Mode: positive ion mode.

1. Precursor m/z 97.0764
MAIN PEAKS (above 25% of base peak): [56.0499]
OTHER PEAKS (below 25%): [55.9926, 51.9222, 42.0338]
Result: Ion formula C5H9N2+; adduct and structure open. RT = 756 s.
Annotated peaks: m/z 42.0338 C2H4N+; m/z 56.0499 C3H6N+

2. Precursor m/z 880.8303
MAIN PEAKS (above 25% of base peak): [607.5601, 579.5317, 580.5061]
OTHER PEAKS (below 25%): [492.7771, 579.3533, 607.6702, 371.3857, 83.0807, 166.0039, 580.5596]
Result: Level 3: TG 52:0 | C55H106O6 | [M+NH4]+. Sum composition; the individual chains are not resolved. RT = 704 s.
Annotated peaks: m/z 371.3857 C24H51O2+; m/z 579.5317 C37H71O4+; m/z 607.5601 C39H75O4+; m/z 607.6702 C42H87O+

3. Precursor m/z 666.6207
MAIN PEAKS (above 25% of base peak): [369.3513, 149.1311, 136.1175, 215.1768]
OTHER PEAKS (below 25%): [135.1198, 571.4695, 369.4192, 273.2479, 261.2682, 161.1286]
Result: Fragments are those of a cholesteryl ester. Mass fits CE 18:2, C45H76O2, as [M+NH4]+. RT = 637 s.
Annotated peaks: m/z 149.1311 C11H17+; m/z 369.3513 C27H45+

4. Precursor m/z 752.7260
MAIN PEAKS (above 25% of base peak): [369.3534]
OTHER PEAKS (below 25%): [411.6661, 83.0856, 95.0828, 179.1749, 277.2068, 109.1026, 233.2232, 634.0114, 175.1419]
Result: Lipid: CE 24:1 (C51H90O2, [M+NH4]+). RT = 722 s.
Annotated peaks: m/z 83.0856 C6H11+

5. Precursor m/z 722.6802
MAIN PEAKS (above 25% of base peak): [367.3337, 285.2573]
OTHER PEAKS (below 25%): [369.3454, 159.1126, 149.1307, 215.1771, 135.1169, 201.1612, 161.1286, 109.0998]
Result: C49H88NO2+; most likely C49H84O2 as [M+NH4]+. No structure assigned. Class: Steroids and steroid derivatives. RT = 690 s.
Candidates for C49H84O2 [M+NH4]+, with the chance of each: CCCCCCCCCCCC=CCCCCCCCC(=O)OC1CCC2(C)C(=CCC3C2CCC2(C)C(C(C)C=CC(C)C(C)C)CCC32)C1 (0.08); CCCCCCCCCC=CC=CCCCCCCCC(=O)OC1CCC2(C)C(=CCC3C2CCC2(C)C(C(C)CCC(C)C(C)C)CCC32)C1 (0.04); CCCCCC=CCC=CCCCCCCCCCC(=O)OC1CCC2(C)C(=CCC3C2CCC2(C)C(C(C)CCC(CC)C(C)C)CCC32)C1 (0.03); not listed (0.85)
Annotated peaks: m/z 109.0998 C8H13+; m/z 135.1169 C10H15+; m/z 285.2573 C21H33+; m/z 367.3337 C27H43+

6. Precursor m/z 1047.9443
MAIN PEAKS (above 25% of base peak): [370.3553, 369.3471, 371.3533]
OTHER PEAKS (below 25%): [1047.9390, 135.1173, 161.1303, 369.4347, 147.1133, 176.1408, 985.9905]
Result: Unassigned. RT = 740 s

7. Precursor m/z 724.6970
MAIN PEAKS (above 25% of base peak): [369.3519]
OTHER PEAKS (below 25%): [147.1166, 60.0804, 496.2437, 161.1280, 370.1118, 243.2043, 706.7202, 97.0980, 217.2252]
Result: Ion formula C49H90NO2+; adduct and structure open. Class: Steroids and steroid derivatives. RT = 725 s.
Annotated peaks: m/z 147.1166 C11H15+; m/z 369.3519 C27H45+

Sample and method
Preparation in this study: Urine frozen at -80 C; analysed by Q-TOF LC-MS/MS in positive mode; pooled group samples injected at two volumes.
Sample metadata: run type: pooled QC; method: Q-TOF LC-MS/MS positive mode
Project: Metabolomics Workbench ST000329 - GNPS - Minimal change disease and focal segmental sclerosis in urine
Keywords: Metabolomics Workbench, ST000329, Metabolomics
Repository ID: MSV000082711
